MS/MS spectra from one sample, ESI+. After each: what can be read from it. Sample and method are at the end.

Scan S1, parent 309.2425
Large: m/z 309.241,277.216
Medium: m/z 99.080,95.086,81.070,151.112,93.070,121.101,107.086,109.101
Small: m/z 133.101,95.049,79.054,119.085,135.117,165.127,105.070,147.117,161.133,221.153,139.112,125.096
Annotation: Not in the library, but it fragments like FA 18:3;O offset by +14.0157 = +CH2. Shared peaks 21, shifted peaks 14. Ion C19H33O3+, neutral C19H32O3. The scaffold is a hypothesis. RT = 9.6 min

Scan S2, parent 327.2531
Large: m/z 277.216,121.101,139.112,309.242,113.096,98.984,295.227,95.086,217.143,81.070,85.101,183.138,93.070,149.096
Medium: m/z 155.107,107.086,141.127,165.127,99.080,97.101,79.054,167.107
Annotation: Composition C19H35O4+; not identified further. Confidence 1.00. RT = 9.6 min

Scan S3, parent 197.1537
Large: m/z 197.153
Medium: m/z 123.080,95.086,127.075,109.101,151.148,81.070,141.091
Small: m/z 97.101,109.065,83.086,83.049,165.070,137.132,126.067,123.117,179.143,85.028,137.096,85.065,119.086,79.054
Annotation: Composition C12H21O2+; not identified further. Confidence 1.00. RT = 9.6 min

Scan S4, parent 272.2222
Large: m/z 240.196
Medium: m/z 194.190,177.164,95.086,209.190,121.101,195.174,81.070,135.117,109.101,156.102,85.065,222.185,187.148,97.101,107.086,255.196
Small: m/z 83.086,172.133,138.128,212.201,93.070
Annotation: Composition C15H30NO3+; not identified further. Confidence 1.00. RT = 9.7 min

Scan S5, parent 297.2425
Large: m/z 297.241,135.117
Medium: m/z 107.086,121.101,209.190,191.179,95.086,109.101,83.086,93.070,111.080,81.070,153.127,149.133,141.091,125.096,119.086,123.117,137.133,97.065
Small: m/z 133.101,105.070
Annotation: No annotation. RT = 9.7 min

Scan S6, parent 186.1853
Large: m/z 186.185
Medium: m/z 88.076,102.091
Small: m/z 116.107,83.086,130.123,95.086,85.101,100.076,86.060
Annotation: Fragments: 116.107 C6H14NO+, 102.091 C5H12NO+, 88.076 C4H10NO+, 83.086 C6H11+. Composition C11H24NO+; not identified further. Confidence 1.00. RT = 9.7 min

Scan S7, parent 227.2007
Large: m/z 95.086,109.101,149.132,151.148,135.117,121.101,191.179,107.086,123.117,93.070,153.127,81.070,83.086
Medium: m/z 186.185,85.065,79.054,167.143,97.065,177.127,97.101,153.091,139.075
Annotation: Main product ions: 149.132 C11H17+, 109.101 C8H13+, 95.086 C7H11+. Composition C14H27O2+; not identified further. Confidence 1.00. RT = 9.7 min

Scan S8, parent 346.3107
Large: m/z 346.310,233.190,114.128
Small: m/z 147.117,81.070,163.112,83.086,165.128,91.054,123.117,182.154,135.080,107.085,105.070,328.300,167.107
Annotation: Fragment formulas: 233.190 C16H25O+, 163.112 C11H15O+, 147.117 C11H15+, 114.128 C7H16N+, 83.086 C6H11+, 81.070 C6H9+. C23H40NO+; most likely C23H39NO as [M+H]+. No structure assigned. Confidence 0.72. RT = 9.7 min

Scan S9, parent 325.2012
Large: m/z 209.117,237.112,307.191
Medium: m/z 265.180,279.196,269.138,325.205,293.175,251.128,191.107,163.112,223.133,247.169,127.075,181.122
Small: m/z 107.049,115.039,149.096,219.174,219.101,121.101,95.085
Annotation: Fragment formulas: 307.191 C18H27O4+, 265.180 C16H25O3+, 237.112 C13H17O4+, 209.117 C12H17O3+. Composition C18H29O5+; not identified further. Confidence 0.97. RT = 9.8 min

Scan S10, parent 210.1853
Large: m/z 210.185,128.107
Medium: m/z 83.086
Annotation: Peaks explained: 128.107 C7H14NO+, 83.086 C6H11+. C13H24NO+; most likely C13H23NO as [M+H]+. No structure assigned. Confidence 0.91. RT = 9.8 min

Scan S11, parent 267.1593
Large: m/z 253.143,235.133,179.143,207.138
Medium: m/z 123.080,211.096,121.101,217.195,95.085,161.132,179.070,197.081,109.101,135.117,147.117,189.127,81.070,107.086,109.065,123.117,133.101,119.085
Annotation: C15H23O4+; most likely C15H22O4 as [M+H]+. No structure assigned. Confidence 0.94. RT = 9.8 min

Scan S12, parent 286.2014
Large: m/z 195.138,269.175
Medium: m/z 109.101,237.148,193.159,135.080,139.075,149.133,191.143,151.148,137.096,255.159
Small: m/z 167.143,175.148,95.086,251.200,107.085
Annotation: Fragments: 269.175 C15H25O4+, 195.138 C12H19O2+, 109.101 C8H13+. Composition C15H28NO4+; not identified further. Confidence 1.00. RT = 9.8 min

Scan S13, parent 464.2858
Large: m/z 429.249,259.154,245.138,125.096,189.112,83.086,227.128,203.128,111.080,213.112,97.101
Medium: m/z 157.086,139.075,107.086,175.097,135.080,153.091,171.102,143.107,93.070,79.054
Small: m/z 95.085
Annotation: C22H42NO9+; most likely C22H38O9 as [M+NH4]+. No structure assigned. Confidence 0.97. RT = 9.9 min.
Structure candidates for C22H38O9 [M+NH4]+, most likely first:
  COC(=O)CCCCCCCC(=O)OCC(O)COC(=O)CCCCCCCC(=O)O (in silico), p=5%
  COC(=O)CCCCCCCC(=O)OC(CO)COC(=O)CCCCCCCC(=O)O (in silico), p=4%
  COC(=O)CCCCCCCC(=O)OCC(CO)OC(=O)CCCCCCCC(=O)O (in silico), p=4%
  not listed, p=87%

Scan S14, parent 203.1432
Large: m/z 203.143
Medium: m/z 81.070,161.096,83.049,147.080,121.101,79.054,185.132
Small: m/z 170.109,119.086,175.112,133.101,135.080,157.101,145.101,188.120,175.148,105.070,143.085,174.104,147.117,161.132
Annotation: Fragments: 161.096 C11H13O+, 147.080 C10H11O+, 83.049 C5H7O+, 81.070 C6H9+. Composition C14H19O+; not identified further. Confidence 1.00. RT = 9.9 min

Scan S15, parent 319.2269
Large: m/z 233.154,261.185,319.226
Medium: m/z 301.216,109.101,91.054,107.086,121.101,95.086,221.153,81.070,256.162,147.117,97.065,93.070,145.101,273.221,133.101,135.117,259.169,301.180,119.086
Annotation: Composition C20H31O3+; not identified further. Confidence 1.00. RT = 9.9 min

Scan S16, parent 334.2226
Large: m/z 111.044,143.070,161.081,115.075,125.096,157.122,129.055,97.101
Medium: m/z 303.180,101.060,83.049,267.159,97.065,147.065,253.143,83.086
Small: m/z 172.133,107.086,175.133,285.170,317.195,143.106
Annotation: Fragments: 161.081 C7H13O4+, 143.070 C7H11O3+, 115.075 C6H11O2+, 111.044 C6H7O2+. Composition C16H32NO6+; not identified further. Likely class: Fatty Acyls. Confidence 1.00. RT = 9.9 min

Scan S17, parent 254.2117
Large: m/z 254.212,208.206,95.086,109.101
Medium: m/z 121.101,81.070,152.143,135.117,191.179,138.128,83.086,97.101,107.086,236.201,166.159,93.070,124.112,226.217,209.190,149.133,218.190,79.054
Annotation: Assigned ions: 208.206 C14H26N+, 152.143 C10H18N+, 121.101 C9H13+, 109.101 C8H13+, 95.086 C7H11+, 81.070 C6H9+. Composition C15H28NO2+; not identified further. Confidence 0.99. RT = 10.0 min

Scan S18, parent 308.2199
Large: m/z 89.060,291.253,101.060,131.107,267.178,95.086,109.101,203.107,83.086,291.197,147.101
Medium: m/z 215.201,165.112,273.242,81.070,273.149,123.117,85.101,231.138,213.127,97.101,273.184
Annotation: C16H31NNaO3+; most likely C16H31NO3 as [M+Na]+. No structure assigned. This ion alone may not settle the call. Confidence 0.92. RT = 10.0 min

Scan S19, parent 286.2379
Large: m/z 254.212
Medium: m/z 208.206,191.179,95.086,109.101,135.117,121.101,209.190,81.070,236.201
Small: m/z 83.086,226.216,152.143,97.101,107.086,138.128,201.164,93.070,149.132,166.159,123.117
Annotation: C16H32NO3+; most likely C16H31NO3 as [M+H]+. No structure assigned. Confidence 0.99. RT = 10.0 min

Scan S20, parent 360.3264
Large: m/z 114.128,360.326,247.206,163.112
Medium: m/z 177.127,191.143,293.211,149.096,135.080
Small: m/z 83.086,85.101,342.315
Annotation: Assigned ions: 247.206 C17H27O+, 177.127 C12H17O+, 163.112 C11H15O+, 114.128 C7H16N+. C24H42NO+; most likely C24H41NO as [M+H]+. No structure assigned. Confidence 0.72. RT = 10.0 min

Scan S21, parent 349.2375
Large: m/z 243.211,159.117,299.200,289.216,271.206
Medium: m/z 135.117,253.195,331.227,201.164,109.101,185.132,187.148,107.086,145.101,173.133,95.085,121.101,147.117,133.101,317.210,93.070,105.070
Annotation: C21H33O4+; most likely C21H32O4 as [M+H]+. No structure assigned. Confidence 0.86. RT = 10.1 min

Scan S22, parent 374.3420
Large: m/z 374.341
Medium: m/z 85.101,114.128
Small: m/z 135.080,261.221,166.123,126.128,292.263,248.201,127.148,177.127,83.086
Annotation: C25H44NO+; most likely C25H43NO as [M+H]+. No structure assigned. Confidence 0.94. RT = 10.1 min

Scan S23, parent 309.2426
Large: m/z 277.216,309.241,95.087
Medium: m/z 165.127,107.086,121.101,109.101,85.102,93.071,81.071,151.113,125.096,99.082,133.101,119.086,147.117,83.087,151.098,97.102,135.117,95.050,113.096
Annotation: Composition C19H33O3+; not identified further. Confidence 1.00. RT = 10.1 min

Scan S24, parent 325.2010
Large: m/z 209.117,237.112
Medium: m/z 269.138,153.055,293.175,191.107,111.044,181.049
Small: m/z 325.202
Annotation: Assigned ions: 269.138 C14H21O5+, 237.112 C13H17O4+, 209.117 C12H17O3+, 153.055 C8H9O3+. Ion formula probably C18H29O5+. Confidence 0.84. RT = 10.1 min

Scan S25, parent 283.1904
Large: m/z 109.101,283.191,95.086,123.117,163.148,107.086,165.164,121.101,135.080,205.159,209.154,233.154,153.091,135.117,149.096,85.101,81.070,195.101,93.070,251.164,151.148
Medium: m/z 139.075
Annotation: C16H27O4+; most likely C16H26O4 as [M+H]+. No structure assigned. Confidence 0.84. RT = 10.1 min

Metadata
Source given for the study: environmental samples
Acquired on: Q Exactive
Preparation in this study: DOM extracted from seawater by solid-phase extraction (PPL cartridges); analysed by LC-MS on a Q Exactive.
Sample: extract: solid-phase extraction (PPL); setting: coral reef; material: coral reef seawater dissolved organic matter; method: Q Exactive LC-MS
Title: DOM - Curacao Coral Reef
Accession: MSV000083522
